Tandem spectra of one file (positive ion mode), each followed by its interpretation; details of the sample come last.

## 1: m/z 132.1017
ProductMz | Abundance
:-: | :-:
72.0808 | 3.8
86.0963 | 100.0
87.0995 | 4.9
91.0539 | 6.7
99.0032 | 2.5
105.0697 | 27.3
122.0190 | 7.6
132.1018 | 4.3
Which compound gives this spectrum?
Ion C6H14NO2+, likely [M+H]+ of C6H13NO2; structure open. Observed at 2.5 min.
Candidates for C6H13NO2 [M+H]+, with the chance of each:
Leucine, CC(C)CC(N)C(=O)O (15%)
Isoleucine, CCC(C)C(N)C(=O)O (4%)
Norleucine, CCCCC(N)C(=O)O (4%)
none of these (77%)
Peak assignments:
m/z 132.1018 precursor
m/z 86.0963 C5H12N+ (loss of CH2O2)

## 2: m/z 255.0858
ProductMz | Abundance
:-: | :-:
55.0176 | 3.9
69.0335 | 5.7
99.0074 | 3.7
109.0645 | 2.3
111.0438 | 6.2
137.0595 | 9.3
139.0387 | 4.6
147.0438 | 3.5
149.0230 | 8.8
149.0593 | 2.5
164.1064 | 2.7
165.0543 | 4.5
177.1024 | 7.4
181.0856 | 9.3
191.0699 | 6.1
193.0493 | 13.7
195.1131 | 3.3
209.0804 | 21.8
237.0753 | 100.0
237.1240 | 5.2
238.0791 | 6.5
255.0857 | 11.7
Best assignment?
Ion formula C12H15O6+; adduct and structure open. Observed at 2.6 min.
Peak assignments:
m/z 255.0857 precursor
m/z 237.0753 C12H13O5+ (loss of H2O)
m/z 209.0804 C11H13O4+ (loss of CH2O2)
m/z 193.0493 C10H9O4+ (loss of C2H6O2)
m/z 191.0699 C11H11O3+ (loss of CH2O2 + H2O)
m/z 181.0856 C10H13O3+ (loss of C2H2O3)
m/z 165.0543 C9H9O3+ (loss of C3H6O3)
m/z 149.0230 C8H5O3+ (loss of C4H10O3)
m/z 139.0387 C7H7O3+ (loss of C5H8O3)
m/z 137.0595 C8H9O2+ (loss of C4H6O4)
m/z 111.0438 C6H7O2+ (loss of C6H8O4)
m/z 69.0335 C4H5O+ (loss of C8H10O5)

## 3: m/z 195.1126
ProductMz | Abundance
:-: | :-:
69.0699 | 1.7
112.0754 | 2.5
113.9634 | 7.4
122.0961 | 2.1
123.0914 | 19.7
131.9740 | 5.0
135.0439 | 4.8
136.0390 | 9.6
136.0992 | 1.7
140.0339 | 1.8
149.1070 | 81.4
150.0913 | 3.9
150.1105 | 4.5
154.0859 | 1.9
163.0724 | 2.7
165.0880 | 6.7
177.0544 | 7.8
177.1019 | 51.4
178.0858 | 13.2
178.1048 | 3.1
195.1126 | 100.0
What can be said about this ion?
Ion formula C10H15N2O2+; adduct and structure open. Observed at 2.6 min.
Candidates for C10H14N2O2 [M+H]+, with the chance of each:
3-ethyl-4-(1H-imidazol-5-ylmethyl)oxolan-2-one, CCC1C(=O)OCC1Cc1cnc[nH]1 (11%)
Laccarin, CC(O)=C1C(O)=NC2C1=NCCC2C (7%)
3-(4,5,6,7-tetrahydro-1H-benzimidazol-2-yl)propanoic acid, O=C(O)CCc1nc2c([nH]1)CCCC2 (4%)
none of these (78%)
Peak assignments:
m/z 195.1126 precursor
m/z 178.0858 C10H12NO2+ (loss of NH3)
m/z 177.1019 C10H13N2O+ (loss of H2O)
m/z 150.0913 C9H12NO+ (loss of CH3NO)
m/z 149.1070 C9H13N2+ (loss of CH2O2)
m/z 136.0390 C7H6NO2+ (loss of C3H9N)
m/z 135.0439 C8H7O2+ (loss of C2H8N2)
m/z 123.0914 C7H11N2+ (loss of C3H4O2)

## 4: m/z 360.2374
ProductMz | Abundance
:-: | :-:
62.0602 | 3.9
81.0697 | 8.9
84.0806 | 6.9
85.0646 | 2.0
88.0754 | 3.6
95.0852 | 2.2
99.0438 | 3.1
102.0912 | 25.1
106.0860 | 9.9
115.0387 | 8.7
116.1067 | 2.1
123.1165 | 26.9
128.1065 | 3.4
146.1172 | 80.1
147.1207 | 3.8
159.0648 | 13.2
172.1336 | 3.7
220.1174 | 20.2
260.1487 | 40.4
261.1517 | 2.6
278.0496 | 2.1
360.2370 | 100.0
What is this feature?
Ion C18H34NO6+, likely [M+H]+ of C18H33NO6; structure open. Observed at 2.6 min.
Candidates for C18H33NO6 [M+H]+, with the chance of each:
COC(=O)CCC(=O)OCCOCCN1C(C)(C)CC(O)CC1(C)C (in silico) (13%)
COC(=O)CCC(=O)OC1CC(C)(C)N(OCC(C)(C)O)C(C)(C)C1 (7%)
none of these (80%)
Peak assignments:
m/z 360.2370 precursor
m/z 260.1487 C12H22NO5+ (loss of C6H12O)
m/z 220.1174 C9H18NO5+ (loss of C9H16O)
m/z 172.1336 C9H18NO2+ (loss of C9H16O4)
m/z 159.0648 C7H11O4+
m/z 146.1172 C7H16NO2+
m/z 128.1065 C7H14NO+
m/z 123.1165 C9H15+
m/z 115.0387 C5H7O3+
m/z 106.0860 C4H12NO2+
m/z 102.0912 C5H12NO+
m/z 88.0754 C4H10NO+
m/z 84.0806 C5H10N+
m/z 81.0697 C6H9+
m/z 62.0602 C2H8NO+

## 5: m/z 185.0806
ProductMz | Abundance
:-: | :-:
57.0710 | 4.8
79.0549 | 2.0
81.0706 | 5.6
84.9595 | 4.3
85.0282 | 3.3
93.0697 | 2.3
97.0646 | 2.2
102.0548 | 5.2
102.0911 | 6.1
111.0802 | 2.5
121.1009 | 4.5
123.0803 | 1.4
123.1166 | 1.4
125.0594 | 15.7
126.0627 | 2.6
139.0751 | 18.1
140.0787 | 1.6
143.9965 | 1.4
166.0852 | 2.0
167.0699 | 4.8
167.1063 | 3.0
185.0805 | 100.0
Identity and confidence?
Ion C9H13O4+, likely [M+H]+ of C9H12O4; structure open. Observed at 2.6 min.
Peak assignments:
m/z 185.0805 precursor
m/z 167.0699 C9H11O3+ (loss of H2O)
m/z 139.0751 C8H11O2+ (loss of CH2O2)
m/z 125.0594 C7H9O2+ (loss of C2H4O2)
m/z 123.0803 C8H11O+ (loss of CH2O3)
m/z 111.0802 C7H11O+ (loss of C2H2O3)
m/z 97.0646 C6H9O+ (loss of C3H4O3)
m/z 93.0697 C7H9+ (loss of C2H4O4)
m/z 85.0282 C4H5O2+ (loss of C5H8O2)
m/z 81.0706 C6H9+ (loss of C3H4O4)
m/z 79.0549 C6H7+ (loss of C3H6O4)

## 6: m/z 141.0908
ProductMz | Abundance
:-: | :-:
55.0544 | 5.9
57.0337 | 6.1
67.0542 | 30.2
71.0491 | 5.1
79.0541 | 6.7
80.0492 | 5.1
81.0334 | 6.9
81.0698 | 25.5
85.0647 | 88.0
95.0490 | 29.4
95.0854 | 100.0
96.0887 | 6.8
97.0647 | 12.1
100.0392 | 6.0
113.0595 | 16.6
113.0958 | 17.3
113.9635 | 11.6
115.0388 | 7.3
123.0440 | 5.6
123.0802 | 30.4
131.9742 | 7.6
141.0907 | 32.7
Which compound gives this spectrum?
Ion C8H13O2+, likely [M+H]+ of C8H12O2; structure open. Observed at 2.6 min.
Peak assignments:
m/z 141.0907 precursor
m/z 123.0802 C8H11O+ (loss of H2O)
m/z 113.0958 C7H13O+ (loss of CO)
m/z 113.0595 C6H9O2+ (loss of C2H4)
m/z 97.0647 C6H9O+ (loss of C2H4O)
m/z 95.0854 C7H11+ (loss of CH2O2)
m/z 95.0490 C6H7O+ (loss of C2H6O)
m/z 85.0647 C5H9O+ (loss of C3H4O)
m/z 81.0698 C6H9+ (loss of C2H4O2)
m/z 81.0334 C5H5O+ (loss of C3H8O)
m/z 79.0541 C6H7+ (loss of C2H6O2)
m/z 71.0491 C4H7O+ (loss of C4H6O)
m/z 67.0542 C5H7+ (loss of C3H6O2)
m/z 57.0337 C3H5O+ (loss of C5H8O)
m/z 55.0544 C4H7+ (loss of C4H6O2)

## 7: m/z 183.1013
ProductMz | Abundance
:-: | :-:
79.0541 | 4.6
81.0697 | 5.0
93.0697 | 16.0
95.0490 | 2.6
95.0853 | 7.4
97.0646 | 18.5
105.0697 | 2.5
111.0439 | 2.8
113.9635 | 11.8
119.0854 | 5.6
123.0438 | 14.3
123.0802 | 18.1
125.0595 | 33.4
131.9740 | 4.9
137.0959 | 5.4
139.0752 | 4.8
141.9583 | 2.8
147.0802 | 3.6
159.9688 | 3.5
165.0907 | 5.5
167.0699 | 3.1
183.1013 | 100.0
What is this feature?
Ion formula C10H15O3+; adduct and structure open. Observed at 2.6 min.
Peak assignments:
m/z 183.1013 precursor
m/z 167.0699 C9H11O3+ (loss of CH4)
m/z 165.0907 C10H13O2+ (loss of H2O)
m/z 147.0802 C10H11O+ (loss of 2 H2O)
m/z 139.0752 C8H11O2+ (loss of C2H4O)
m/z 137.0959 C9H13O+ (loss of CH2O2)
m/z 125.0595 C7H9O2+ (loss of C3H6O)
m/z 123.0802 C8H11O+ (loss of C2H4O2)
m/z 123.0438 C7H7O2+ (loss of C3H8O)
m/z 119.0854 C9H11+ (loss of CH2O2 + H2O)
m/z 111.0439 C6H7O2+ (loss of C4H8O)
m/z 105.0697 C8H9+ (loss of C2H6O3)
m/z 97.0646 C6H9O+ (loss of C4H6O2)
m/z 95.0853 C7H11+ (loss of C3H4O3)
m/z 95.0490 C6H7O+ (loss of C4H8O2)
m/z 93.0697 C7H9+ (loss of C3H6O3)
m/z 81.0697 C6H9+ (loss of C4H6O3)
m/z 79.0541 C6H7+ (loss of C4H8O3)

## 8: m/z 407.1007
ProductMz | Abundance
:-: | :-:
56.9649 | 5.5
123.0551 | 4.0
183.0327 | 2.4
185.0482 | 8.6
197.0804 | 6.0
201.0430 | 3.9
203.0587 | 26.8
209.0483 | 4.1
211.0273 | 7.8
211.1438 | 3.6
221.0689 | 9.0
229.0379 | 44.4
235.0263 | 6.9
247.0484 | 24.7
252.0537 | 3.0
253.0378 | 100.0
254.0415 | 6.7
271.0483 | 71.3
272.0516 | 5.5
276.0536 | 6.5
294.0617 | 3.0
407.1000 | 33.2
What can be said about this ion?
Unassigned. Observed at 2.6 min.

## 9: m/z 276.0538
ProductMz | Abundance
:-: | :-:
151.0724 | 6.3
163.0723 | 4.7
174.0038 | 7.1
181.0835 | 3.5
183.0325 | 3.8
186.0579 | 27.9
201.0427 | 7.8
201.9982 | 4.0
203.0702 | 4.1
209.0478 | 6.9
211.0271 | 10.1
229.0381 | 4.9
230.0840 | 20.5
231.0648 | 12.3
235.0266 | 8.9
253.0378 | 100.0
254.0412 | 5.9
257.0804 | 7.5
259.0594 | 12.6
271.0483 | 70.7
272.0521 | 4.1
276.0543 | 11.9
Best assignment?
No annotation. Observed at 2.7 min.

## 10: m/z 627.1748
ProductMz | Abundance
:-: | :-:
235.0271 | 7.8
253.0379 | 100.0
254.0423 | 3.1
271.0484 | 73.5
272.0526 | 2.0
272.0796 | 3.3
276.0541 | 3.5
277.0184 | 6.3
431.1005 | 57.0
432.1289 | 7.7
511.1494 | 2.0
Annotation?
No confident match or formula. Observed at 2.7 min.

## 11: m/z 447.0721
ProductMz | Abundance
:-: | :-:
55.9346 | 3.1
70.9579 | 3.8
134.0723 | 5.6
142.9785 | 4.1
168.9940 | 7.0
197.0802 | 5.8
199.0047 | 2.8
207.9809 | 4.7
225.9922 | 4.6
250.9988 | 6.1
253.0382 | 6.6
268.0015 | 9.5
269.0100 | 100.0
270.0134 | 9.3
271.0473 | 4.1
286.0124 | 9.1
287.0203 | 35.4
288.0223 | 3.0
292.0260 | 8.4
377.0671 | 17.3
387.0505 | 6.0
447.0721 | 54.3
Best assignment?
No annotation. Observed at 2.7 min.

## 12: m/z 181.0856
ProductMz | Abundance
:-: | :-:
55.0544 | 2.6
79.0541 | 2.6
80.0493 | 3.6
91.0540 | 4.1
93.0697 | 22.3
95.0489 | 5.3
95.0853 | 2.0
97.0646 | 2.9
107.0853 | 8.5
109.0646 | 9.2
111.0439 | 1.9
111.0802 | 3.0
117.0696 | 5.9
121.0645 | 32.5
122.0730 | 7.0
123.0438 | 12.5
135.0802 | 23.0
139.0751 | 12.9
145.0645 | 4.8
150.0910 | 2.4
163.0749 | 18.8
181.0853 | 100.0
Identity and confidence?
Ion formula C10H13O3+; adduct and structure open. Observed at 2.7 min.
Peak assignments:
m/z 181.0853 precursor
m/z 163.0749 C10H11O2+ (loss of H2O)
m/z 145.0645 C10H9O+ (loss of 2 H2O)
m/z 139.0751 C8H11O2+ (loss of C2H2O)
m/z 135.0802 C9H11O+ (loss of CH2O2)
m/z 123.0438 C7H7O2+ (loss of C3H6O)
m/z 122.0730 C8H10O+•
m/z 121.0645 C8H9O+ (loss of C2H4O2)
m/z 117.0696 C9H9+ (loss of CH2O2 + H2O)
m/z 111.0802 C7H11O+ (loss of C3H2O2)
m/z 111.0439 C6H7O2+ (loss of C4H6O)
m/z 109.0646 C7H9O+ (loss of C3H4O2)
m/z 107.0853 C8H11+ (loss of C2H2O3)
m/z 97.0646 C6H9O+ (loss of C4H4O2)
m/z 95.0853 C7H11+ (loss of C3H2O3)
m/z 95.0489 C6H7O+ (loss of C4H6O2)
m/z 93.0697 C7H9+ (loss of C3H4O3)
m/z 91.0540 C7H7+ (loss of C3H6O3)
m/z 79.0541 C6H7+ (loss of C4H6O3)
m/z 55.0544 C4H7+ (loss of C6H6O3)

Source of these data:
Organism: Alternaria
Mass spectrometer: Q Exactive
Study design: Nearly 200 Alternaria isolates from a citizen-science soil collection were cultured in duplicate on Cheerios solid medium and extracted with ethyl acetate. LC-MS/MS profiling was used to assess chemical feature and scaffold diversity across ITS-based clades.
Time: 3 weeks
Material: fungal culture extract
Method: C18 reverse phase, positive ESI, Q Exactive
Extract: ethyl acetate
Data set: Chemical and Genetic Fungal Diversity
Accession: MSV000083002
